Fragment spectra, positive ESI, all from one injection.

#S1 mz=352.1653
120.0807 [0.10](C8H10N+ phenylalanine immonium) 130.0652 [0.23](C9H8N+ indolylmethyl (quinolinium)) 132.0813 [0.38](C9H10N+ (piece *Cc1c[nH]c2ccccc12)) 142.0653 [0.07](C10H8N+) 144.0809 [0.34](C10H10N+) 159.0919 [1.00](C10H11N2+ tryptophan immonium) 335.1399 [0.49](C20H19N2O3+ loss of NH3) 352.1667 [0.12](C20H22N3O3+ (precursor))
Call: Trp-Phe, C20H21N3O3, [M+H]+, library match (level 2). SMILES NC(Cc1c[nH]c2ccccc12)C(=O)NC(Cc1ccccc1)C(=O)O. Belongs to Organic acids and derivatives / Carboxylic acids and derivatives. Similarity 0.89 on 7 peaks. Eluted at 5.2 min.

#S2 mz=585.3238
70.0642 [0.20](C4H8N+) 86.0960 [0.24](C5H12N+) 131.1178 [0.17](C6H15N2O+) 183.1125 [0.04](C9H15N2O2+) 199.1080 [0.27](C9H15N2O3+) 208.0990 [0.06] 227.1030 [0.22] 229.1184 [0.19] 242.1499 [0.09](C11H20N3O3+) 344.1816 [1.00](C15H26N3O6+) 585.3235 [0.29](C26H45N6O9+ (precursor))
Call: C26H45N6O9+; most likely C26H44N6O9 as [M+H]+. No structure assigned. Estimated probability 0.96. Eluted at 3.9 min.
Candidates for C26H44N6O9 [M+H]+, with the chance of each: CC(C)CC(N)C(=O)NC(CCC(N)=O)C(=O)N1CCCC1C(=O)NC(CCC(=O)O)C(=O)NC(C(=O)O)C(C)C (in silico), p=11%; CCC(C)C(N)C(=O)NC(CCC(N)=O)C(=O)N1CCCC1C(=O)NC(CCC(=O)O)C(=O)NC(C(=O)O)C(C)C (in silico), p=7%; something else, p=82%

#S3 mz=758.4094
70.0645 [0.32](C4H8N+) 171.1129 [0.07](C8H15N2O2+) 199.1081 [0.24](C9H15N2O3+) 217.1337 [0.39](C13H17N2O+) 227.1028 [0.58] 229.1186 [0.17] 245.1282 [0.26](C14H17N2O2+) 247.1282 [0.11] 268.1665 [0.10](C13H22N3O3+) 320.1366 [0.08] 344.1821 [0.86] 588.3010 [0.12] 755.8599 [0.11] 758.4064 [1.00](C37H56N7O10+ (precursor))
Call: C37H56N7O10+; most likely C37H55N7O10 as [M+H]+. No structure assigned. Likely class: Carboxylic acids and derivatives. Estimated probability 0.96. Eluted at 5.7 min.
Candidates for C37H55N7O10 [M+H]+, with the chance of each: CC(NC(=O)C(N)C(C)C)C(=O)N1CCCC1C(=O)NC(Cc1ccccc1)C(=O)N1CCCC1C(=O)NC(CCC(=O)O)C(=O)NC(C(=O)O)C(C)C (in silico), p=19%; something else, p=81%

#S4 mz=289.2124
84.0802 [0.28](C5H10N+) 100.0755 [1.00](C5H10NO+) 117.1021 [0.05](C5H13N2O+) 163.1077 [0.92](C6H15N2O3+) 289.2124 [0.77](C14H29N2O4+ (precursor))
Call: C14H29N2O4+; most likely C14H28N2O4 as [M+H]+. No structure assigned. Estimated probability 0.97. Eluted at 6.1 min.

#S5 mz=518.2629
70.0647 [0.32](C4H8N+) 104.0527 [0.24](C4H10NS+) 129.1037 [0.06](C6H13N2O+) 183.1502 [0.04](C10H19N2O+) 229.1555 [1.00](C11H21N2O3+) 306.1077 [0.07](C6H20N5O7S+) 518.2615 [0.21](C22H40N5O7S+ (precursor))
Call: C22H40N5O7S+; most likely C22H39N5O7S as [M+H]+. No structure assigned. Estimated probability 0.98. Eluted at 4.4 min.

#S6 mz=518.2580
70.0646 [0.12](C4H8N+) 183.1500 [0.04](C10H19N2O+) 211.1443 [0.03] 306.1068 [0.66] 373.1837 [0.10] 419.1912 [0.56] 518.2580 [1.00](C23H37N5NaO7+ (precursor))
Call: C23H37N5NaO7+; most likely C23H37N5O7 as [M+Na]+. No structure assigned. Likely class: Polypeptides. Estimated probability 0.97. Eluted at 4.8 min.
Candidates for C23H37N5O7 [M+Na]+, with the chance of each: CCC(C)C(NC(=O)C1CCCN1C(=O)CNC(=O)C1CCC(=O)N1)C(=O)NC(C(=O)O)C(C)C (in silico), p=15%; CC(C)CC(NC(=O)C1CCCN1C(=O)CNC(=O)C1CCC(=O)N1)C(=O)NC(C(=O)O)C(C)C (in silico), p=7%; something else, p=78%

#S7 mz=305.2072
84.0806 [0.22](C5H10N+) 100.0754 [0.78](C5H10NO+) 120.0807 [0.05](C8H10N+) 130.0861 [0.18](C6H12NO2+) 163.1081 [0.51](C6H15N2O3+) 259.2017 [0.04](C13H27N2O3+ loss of CH2O2) 287.1962 [0.21](C14H27N2O4+ loss of H2O) 305.2075 [1.00](C14H29N2O5+ (precursor))
Call: C14H29N2O5+; most likely C14H28N2O5 as [M+H]+. No structure assigned. Likely class: Carboxylic acids and derivatives. Estimated probability 0.97. Eluted at 4.6 min.

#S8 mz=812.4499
86.0960 [0.18](C5H12N+) 102.0548 [0.10](C4H8NO2+) 197.1289 [0.19](C10H17N2O2+) 214.1555 [0.29](C10H20N3O2+) 225.1241 [0.18](C11H17N2O3+) 228.1352 [0.09](C10H18N3O3+) 230.1140 [0.50] 242.1505 [0.47](C11H20N3O3+) 354.1671 [0.24] 371.1930 [0.86] 466.2669 [0.14] 484.2776 [0.16] 583.3444 [0.19] 812.4501 [1.00](C36H62N9O12+ (precursor))
Call: C36H62N9O12+; most likely C36H61N9O12 as [M+H]+. No structure assigned. Likely class: Carboxylic acids and derivatives. Estimated probability 0.95. Eluted at 4.9 min.

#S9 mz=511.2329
70.0644 [0.12](C4H8N+) 86.0959 [0.05](C5H12N+) 110.0712 [0.06](C5H8N3+) 229.1555 [0.13] 267.1110 [1.00]
Call: The ion is C28H32N4NaO4+. Likely class: Carboxylic acids and derivatives. Estimated probability 0.96. Eluted at 4.2 min.

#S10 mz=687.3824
70.0644 [0.22](C4H8N+) 116.0707 [0.18](C5H10NO2+) 183.1496 [0.57](C10H19N2O+) 211.1442 [0.46](C11H19N2O2+) 221.1041 [0.37] 229.1558 [0.25](C11H21N2O3+) 249.0989 [1.00] 326.2084 [0.12] 362.1833 [0.37] 376.1977 [0.06] 572.3209 [0.09] 685.3647 [0.08] 687.3812 [0.82](C33H51N8O8+ (precursor))
Call: C33H51N8O8+; most likely C33H50N8O8 as [M+H]+. No structure assigned. Likely class: Polypeptides. Estimated probability 0.92. Eluted at 5.7 min.

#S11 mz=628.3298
70.0643 [0.28](C4H8N+) 127.0867 [0.14](C6H11N2O+) 155.0815 [0.43](C7H11N2O2+) 159.0768 [0.09](C6H11N2O3+) 186.1242 [0.28](C8H16N3O2+) 197.1287 [0.09](C10H17N2O2+) 243.1342 [0.20] 256.1297 [0.13] 261.1445 [0.05] 284.1247 [0.43] 302.1357 [0.07] 318.1667 [0.05] 415.2191 [1.00] 628.3300 [0.63](C27H46N7O10+ (precursor))
Call: C27H46N7O10+; most likely C27H45N7O10 as [M+H]+. No structure assigned. Likely class: Carboxylic acids and derivatives. Estimated probability 0.91. Eluted at 4.1 min.

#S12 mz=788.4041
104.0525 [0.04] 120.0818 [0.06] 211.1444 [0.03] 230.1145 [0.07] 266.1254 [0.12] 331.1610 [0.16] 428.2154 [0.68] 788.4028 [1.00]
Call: No confident match or formula. Eluted at 5.9 min.

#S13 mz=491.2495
70.0646 [0.24](C4H8N+) 72.0801 [0.07](C4H10N+) 201.1241 [0.05](C9H17N2O3+) 229.1192 [0.05](C10H17N2O4+) 245.1291 [0.15](C14H17N2O2+) 263.1398 [1.00](C14H19N2O3+) 264.1429 [0.15] 491.2512 [0.05](C24H35N4O7+ (precursor))
Call: The ion is C24H35N4O7+. Estimated probability 1.00. Eluted at 4.4 min.

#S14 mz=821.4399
70.0645 [0.31](C4H8N+) 127.0869 [0.11](C6H11N2O+) 169.1340 [0.82](C9H17N2O+) 215.1395 [1.00](C10H19N2O3+) 272.1610 [0.34] 338.1353 [0.48] 385.2456 [0.23] 409.2084 [0.31] 437.2037 [0.29] 550.2870 [0.19] 581.3682 [0.10] 607.3089 [0.17] 818.4073 [0.18] 821.4371 [0.88](C38H61N8O12+ (precursor))
Call: C38H61N8O12+; most likely C38H60N8O12 as [M+H]+. No structure assigned. Likely class: Polypeptides. Estimated probability 0.93. Eluted at 5.8 min.
Candidates for C38H60N8O12 [M+H]+, with the chance of each: CC(C)CC(NC(=O)C(NC(=O)C1CCCN1C(=O)C(CCC(=O)O)NC(=O)C1CCC(=O)N1)C(C)C)C(=O)NCC(=O)N1CCCC1C(=O)NC(C(=O)O)C(C)C (in silico), p=19%; something else, p=81%

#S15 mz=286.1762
70.0643 [0.88](C4H8N+) 86.0963 [0.05](C5H12N+) 127.0863 [0.84](C6H11N2O+) 155.0816 [1.00](C7H11N2O2+) 229.1550 [0.39](C11H21N2O3+ loss of C2H3NO) 240.1713 [0.08](C12H22N3O2+ loss of CH2O2) 286.1763 [0.52](C13H24N3O4+ (precursor))
Call: C13H24N3O4+; most likely C13H23N3O4 as [M+H]+. No structure assigned. Likely class: Polypeptides. Estimated probability 0.99. Eluted at 1.1 min.

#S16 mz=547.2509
84.0442 [0.25](C4H6NO+) 101.0707 [0.30](C4H9N2O+) 130.0653 [0.51](C9H8N+) 133.0609 [0.24](C4H9N2O3+) 159.0917 [1.00](C10H11N2+) 170.0604 [0.55](C11H8NO+) 183.1133 [0.31](C9H15N2O2+) 202.0862 [0.16](C12H12NO2+) 228.1344 [0.37](C10H18N3O3+) 246.1447 [0.48](C10H20N3O4+) 285.0883 [0.18] 430.1723 [0.23](C20H24N5O6+) 530.2238 [0.20](C25H32N5O8+ loss of NH3) 547.2496 [0.80](C25H35N6O8+ (precursor))
Call: C25H35N6O8+; most likely C25H34N6O8 as [M+H]+. No structure assigned. Likely class: Polypeptides. Estimated probability 0.97. Eluted at 3.9 min.
Candidates for C25H34N6O8 [M+H]+, with the chance of each: CC(C)C(NC(=O)C(CCC(N)=O)NC(=O)C(CC(=O)O)NC(=O)C(N)Cc1c[nH]c2ccccc12)C(=O)O (in silico), p=22%; something else, p=78%

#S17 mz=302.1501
70.0639 [0.11](C4H8N+) 114.0550 [0.12](C5H8NO2+) 116.0705 [0.14](C5H10NO2+) 132.0807 [0.35](C9H10N+) 142.0652 [0.10](C10H8N+) 159.0916 [1.00](C10H11N2+) 170.0600 [0.18](C11H8NO+) 211.0864 [0.07](C13H11N2O+ loss of C3H9NO2) 283.1072 [0.10] 285.1229 [0.58](C16H17N2O3+ loss of NH3) 302.1498 [0.20](C16H20N3O3+ (precursor))
Call: trp-pro, NC(Cc1c[nH]c2ccccc12)C(=O)N1CCCC1C(=O)O or a close isomer (C16H19N3O3, [M+H]+). Estimated probability 0.92. Eluted at 3.9 min.
Candidates for C16H19N3O3 [M+H]+, with the chance of each: trp-pro, NC(Cc1c[nH]c2ccccc12)C(=O)N1CCCC1C(=O)O, p=92%; something else, p=8%

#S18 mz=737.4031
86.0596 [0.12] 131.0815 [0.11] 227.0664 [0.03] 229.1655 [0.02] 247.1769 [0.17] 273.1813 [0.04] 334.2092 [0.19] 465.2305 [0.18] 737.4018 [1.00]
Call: No annotation. Eluted at 2.6 min.

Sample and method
Organism or sample type: Burkholderia dolosa
Acquired on: impact II
Strain: AU0645
Extract: solid-phase extraction
Time: 48 h
Medium: LB
Project: Molecular Networking Example Dataset - Burkholderia LB
